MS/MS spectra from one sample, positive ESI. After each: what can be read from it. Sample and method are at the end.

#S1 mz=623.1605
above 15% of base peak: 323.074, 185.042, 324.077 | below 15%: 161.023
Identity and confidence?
Composition C26H32NaO16+; not identified further. Likely class: Organooxygen compounds. Estimated probability 0.99. Eluted at 0.8 min.
Assigned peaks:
161.023: C9H5O3+
185.042: C6H10NaO5+
323.074: C13H16NaO8+

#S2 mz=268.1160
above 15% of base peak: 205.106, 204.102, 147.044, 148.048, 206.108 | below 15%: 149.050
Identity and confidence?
Unknown. Eluted at 1.3 min.

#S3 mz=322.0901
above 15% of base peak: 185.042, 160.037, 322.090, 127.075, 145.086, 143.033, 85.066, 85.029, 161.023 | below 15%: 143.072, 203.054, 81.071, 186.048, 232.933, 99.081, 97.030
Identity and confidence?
Ion C13H17NNaO7+, likely [M+Na]+ of C13H17NO7; structure open. Estimated probability 0.98. Eluted at 1.3 min.
Assigned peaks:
81.071: C6H9+
85.029: C4H5O2+
85.066: C5H9O+
99.081: C6H11O+
127.075: C7H11O2+ (loss of C6H6NNaO5)
143.033: C6H7O4+ (loss of C7H10NNaO3)
145.086: C7H13O3+ (loss of C6H4NNaO4)
160.037: C7H7NNaO2+ (loss of C6H10O5)
161.023: C9H5O3+ (loss of C4H12NNaO4)
185.042: C6H10NaO5+ (loss of C7H7NO2)
203.054: C8H11O6+ (loss of C5H6NNaO)
322.090: precursor
Possible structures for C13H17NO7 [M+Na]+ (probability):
anthraniloyl-O-glucose, Nc1ccccc1C(=O)OC1OC(CO)C(O)C(O)C1O 0.35
O=C(Nc1ccccc1)OC1OC(CO)C(O)C(O)C1O 0.08
not listed 0.57

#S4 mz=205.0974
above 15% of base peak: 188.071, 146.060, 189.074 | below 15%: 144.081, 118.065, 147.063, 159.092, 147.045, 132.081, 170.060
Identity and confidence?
[M+H]+ of Tryptophan (C11H12N2O2); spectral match. NC(Cc1c[nH]c2ccccc12)C(=O)O Could also be O=C(O)CNCc1c[nH]c2ccccc12. Belongs to Indoles and derivatives. Eluted at 1.0 min.
Assigned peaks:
118.065: C8H8N+ (loss of C3H5NO2)
132.081: C9H10N+ (loss of C2H3NO2)
144.081: C10H10N+ (loss of CH3NO2)
146.060: C9H8NO+ (loss of C2H5NO)
159.092: C10H11N2+ (loss of CH2O2)
170.060: C11H8NO+ (loss of H2O + NH3)
188.071: C11H10NO2+ (loss of NH3)

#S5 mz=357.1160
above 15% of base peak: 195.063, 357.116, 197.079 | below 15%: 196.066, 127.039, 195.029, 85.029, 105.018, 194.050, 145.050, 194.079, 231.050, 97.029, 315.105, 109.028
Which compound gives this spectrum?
Ion C14H22NaO9+, likely [M+Na]+ of C14H22O9; structure open. Estimated probability 0.94. Eluted at 0.8 min.
Assigned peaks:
85.029: C4H5O2+
105.018: C3H5O4+
127.039: C6H7O3+
195.029: C9H7O5+ (loss of C5H15NaO4)
195.063: C8H12NaO4+ (loss of C6H10O5)
197.079: C8H14NaO4+ (loss of C6H8O5)
357.116: precursor

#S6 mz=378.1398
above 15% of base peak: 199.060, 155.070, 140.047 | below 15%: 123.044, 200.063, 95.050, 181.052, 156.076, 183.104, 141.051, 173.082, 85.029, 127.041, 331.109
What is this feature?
[M+NH4]+ of C15H20O10: Glucosyringic acid, COc1cc(C(=O)O)cc(OC)c1OC1OC(CO)C(O)C(O)C1O, or an isomer much like it. Likely class: Tannins. Estimated probability 0.94. Eluted at 1.4 min.
Assigned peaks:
95.050: C6H7O+
123.044: C7H7O2+
140.047: C7H8O3+•
155.070: C8H11O3+
199.060: C9H11O5+ (loss of C6H13NO5)
Possible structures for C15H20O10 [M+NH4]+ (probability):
Glucosyringic acid, COc1cc(C(=O)O)cc(OC)c1OC1OC(CO)C(O)C(O)C1O 0.40
Benzoic acid + 1O, 2MeO, O-Hex, COc1cc(C(=O)OC2OC(CO)C(O)C(O)C2O)cc(OC)c1O 0.12
not listed 0.48

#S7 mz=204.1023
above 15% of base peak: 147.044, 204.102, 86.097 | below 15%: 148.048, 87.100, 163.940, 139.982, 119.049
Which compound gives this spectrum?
Composition C12H14NO2+; not identified further. Estimated probability 0.99. Eluted at 0.8 min.
Assigned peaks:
147.044: C9H7O2+ (loss of C3H7N)
204.102: precursor

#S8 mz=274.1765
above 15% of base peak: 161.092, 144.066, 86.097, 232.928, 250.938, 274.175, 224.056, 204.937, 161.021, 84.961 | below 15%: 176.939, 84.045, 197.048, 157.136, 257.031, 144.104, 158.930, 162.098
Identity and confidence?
Ion C12H24N3O4+, likely [M+H]+ of C12H23N3O4; structure open. Likely class: Carboxylic acids and derivatives. Estimated probability 0.98. Eluted at 0.9 min.
Assigned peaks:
84.045: C4H6NO+ (loss of C8H18N2O3)
86.097: C5H12N+ (loss of C7H12N2O4)
144.066: C6H10NO3+ (loss of C6H14N2O)
161.092: C6H13N2O3+ (loss of C6H11NO)
274.175: precursor

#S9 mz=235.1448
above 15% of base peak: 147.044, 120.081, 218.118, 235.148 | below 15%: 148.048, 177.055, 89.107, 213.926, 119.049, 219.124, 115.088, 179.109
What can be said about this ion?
C13H18N2O2, [M+H]+: Coumaroyl putrescin or an isomer (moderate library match). NCCCCNC(=O)C=Cc1ccc(O)cc1. Compound class: Cinnamic acids and derivatives. Eluted at 1.4 min.
Assigned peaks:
89.107: C4H13N2+ (loss of C9H6O2)
119.049: C8H7O+ (loss of C5H12N2O)
147.044: C9H7O2+ (loss of C4H12N2)
218.118: C13H16NO2+ (loss of NH3)

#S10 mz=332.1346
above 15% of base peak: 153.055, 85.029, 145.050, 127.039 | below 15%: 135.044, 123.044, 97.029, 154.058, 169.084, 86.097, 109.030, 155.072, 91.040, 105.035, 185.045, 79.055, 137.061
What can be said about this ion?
Ion C14H22NO8+, likely [M+NH4]+ of C14H18O8; structure open. Estimated probability 0.93. Eluted at 1.2 min.
Assigned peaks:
85.029: C4H5O2+
91.040: C3H7O3+
97.029: C5H5O2+
123.044: C7H7O2+
127.039: C6H7O3+
135.044: C8H7O2+ (loss of C6H15NO6)
145.050: C6H9O4+ (loss of C8H13NO4)
153.055: C8H9O3+ (loss of C6H13NO5)

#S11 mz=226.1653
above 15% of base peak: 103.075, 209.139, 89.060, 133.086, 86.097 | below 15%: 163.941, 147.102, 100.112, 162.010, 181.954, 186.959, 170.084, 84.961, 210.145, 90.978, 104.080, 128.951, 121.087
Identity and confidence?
Composition C9H24NO5+; not identified further. Likely class: Organooxygen compounds. Estimated probability 1.00. Eluted at 1.3 min.
Assigned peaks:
89.060: C4H9O2+ (loss of C5H15NO3)
103.075: C5H11O2+ (loss of C4H13NO3)
133.086: C6H13O3+ (loss of C3H11NO2)
147.102: C7H15O3+ (loss of C2H9NO2)
209.139: C9H21O5+ (loss of NH3)

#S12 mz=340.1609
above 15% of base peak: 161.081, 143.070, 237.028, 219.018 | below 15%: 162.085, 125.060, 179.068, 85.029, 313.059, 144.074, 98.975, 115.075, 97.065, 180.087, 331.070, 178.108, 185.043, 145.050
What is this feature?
Ion C13H26NO9+, likely [M+NH4]+ of C13H22O9; structure open. Estimated probability 0.95. Eluted at 1.3 min.
Assigned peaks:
85.029: C4H5O2+
115.075: C6H11O2+
125.060: C7H9O2+
143.070: C7H11O3+ (loss of C6H15NO6)
161.081: C7H13O4+ (loss of C6H13NO5)

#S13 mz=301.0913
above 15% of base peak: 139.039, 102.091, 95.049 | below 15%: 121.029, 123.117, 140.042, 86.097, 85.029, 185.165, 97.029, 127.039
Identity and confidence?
Ion C13H17O8+, likely [M+H]+ of C13H16O8; structure open. Likely class: Organooxygen compounds. Estimated probability 0.99. Eluted at 0.8 min.
Assigned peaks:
85.029: C4H5O2+
95.049: C6H7O+
121.029: C7H5O2+ (loss of C6H12O6)
123.117: C9H15+ (loss of C4H2O8)
139.039: C7H7O3+ (loss of C6H10O5)
Possible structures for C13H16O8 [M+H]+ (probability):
Benzoic acid + 1O, O-Hex, O=C(O)c1ccc(OC2OC(CO)C(O)C(O)C2O)cc1 0.10
1-(4-Hydroxybenzoyl)glucose, O=C(OC1OC(CO)C(O)C(O)C1O)c1ccc(O)cc1 0.09
not listed 0.81

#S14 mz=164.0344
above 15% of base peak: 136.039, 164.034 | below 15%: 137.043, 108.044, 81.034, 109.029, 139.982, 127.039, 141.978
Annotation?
Composition C8H6NO3+; not identified further. Estimated probability 0.99. Eluted at 0.8 min.
Assigned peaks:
136.039: C7H6NO2+ (loss of CO)
164.034: precursor
Possible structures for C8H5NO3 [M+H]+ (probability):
6-hydroxy-1,3-benzoxazole-2-carbaldehyde, O=Cc1nc2ccc(O)cc2o1 0.24
5-hydroxy-1,3-benzoxazole-2-carbaldehyde, O=Cc1nc2cc(O)ccc2o1 0.12
not listed 0.64

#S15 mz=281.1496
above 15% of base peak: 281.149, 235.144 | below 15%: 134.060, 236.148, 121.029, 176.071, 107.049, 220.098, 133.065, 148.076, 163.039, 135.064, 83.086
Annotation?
Tentative composition C14H21N2O4+. Estimated probability 0.90. Eluted at 0.8 min.
Assigned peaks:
107.049: C7H7O+ (loss of C7H14N2O3)
121.029: C7H5O2+ (loss of C7H16N2O2)
133.065: C9H9O+ (loss of C5H12N2O3)
134.060: C8H8NO+ (loss of C6H13NO3)
148.076: C9H10NO+ (loss of C5H11NO3)
163.039: C9H7O3+ (loss of C5H14N2O)
176.071: C10H10NO2+ (loss of C4H11NO2)
220.098: C12H14NO3+ (loss of C2H7NO)
235.144: C13H19N2O2+ (loss of CH2O2)
281.149: precursor
Possible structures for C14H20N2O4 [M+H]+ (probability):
CCC(C)C(N=Cc1c(CO)cnc(C)c1O)C(=O)O 0.17
Val-Tyr, CC(C)C(N)C(=O)NC(Cc1ccc(O)cc1)C(=O)O 0.03
not listed 0.80

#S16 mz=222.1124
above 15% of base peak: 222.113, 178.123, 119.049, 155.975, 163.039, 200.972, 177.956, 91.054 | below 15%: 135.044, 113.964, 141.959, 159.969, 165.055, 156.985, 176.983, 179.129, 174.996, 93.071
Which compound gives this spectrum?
Composition C12H16NO3+; not identified further. Estimated probability 0.96. Eluted at 1.2 min.
Assigned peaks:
91.054: C7H7+ (loss of C5H9NO3)
93.071: C7H9+ (loss of C5H7NO3)
119.049: C8H7O+ (loss of C4H9NO2)
135.044: C8H7O2+ (loss of C4H9NO)
163.039: C9H7O3+ (loss of C3H9N)
165.055: C9H9O3+ (loss of C3H7N)
178.123: C11H16NO+ (loss of CO2)
222.113: precursor

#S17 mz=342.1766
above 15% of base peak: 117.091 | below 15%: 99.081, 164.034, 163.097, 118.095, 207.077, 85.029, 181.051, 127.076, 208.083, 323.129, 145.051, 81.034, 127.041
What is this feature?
Ion C13H28NO9+, likely [M+NH4]+ of C13H24O9; structure open. Likely class: Fatty Acyls. Estimated probability 0.98. Eluted at 1.0 min.
Assigned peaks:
85.029: C4H5O2+
99.081: C6H11O+
117.091: C6H13O2+
127.076: C7H11O2+
163.097: C7H15O4+ (loss of C6H13NO5)
164.034: C8H6NO3+ (loss of C5H22O6)

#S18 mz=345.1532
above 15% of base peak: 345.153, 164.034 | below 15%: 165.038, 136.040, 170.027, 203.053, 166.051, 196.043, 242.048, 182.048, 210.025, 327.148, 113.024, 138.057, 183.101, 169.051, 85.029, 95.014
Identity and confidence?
Not annotated. Eluted at 0.9 min.

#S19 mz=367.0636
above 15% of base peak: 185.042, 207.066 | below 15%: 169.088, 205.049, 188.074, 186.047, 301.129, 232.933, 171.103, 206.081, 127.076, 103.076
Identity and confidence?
Not annotated. Eluted at 1.4 min.

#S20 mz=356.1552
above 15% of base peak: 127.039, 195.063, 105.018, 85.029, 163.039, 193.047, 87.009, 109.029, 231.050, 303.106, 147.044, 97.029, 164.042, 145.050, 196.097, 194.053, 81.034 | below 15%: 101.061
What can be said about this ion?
Composition C13H26NO10+; not identified further. May be an in-source fragment. Estimated probability 0.97. Eluted at 1.0 min.
Assigned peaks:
81.034: C5H5O+
85.029: C4H5O2+
97.029: C5H5O2+
101.061: C5H9O2+
105.018: C3H5O4+
109.029: C6H5O2+
127.039: C6H7O3+
145.050: C6H9O4+
147.044: C9H7O2+
163.039: C9H7O3+ (loss of C4H19NO7)
196.097: C10H14NO3+ (loss of C3H12O7)
303.106: C13H19O8+ (loss of 2 H2O + NH3)

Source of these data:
Organism or sample type: Zea mays with Bacillus subtilis
Mass spectrometer: Q-Exactive
Preparation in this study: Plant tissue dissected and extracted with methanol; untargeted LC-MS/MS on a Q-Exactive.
Run details: material: corn plant tissue; treatment: Bacillus subtilis inoculation; extract: methanol
Study: Corn-Bacillus Interaction V
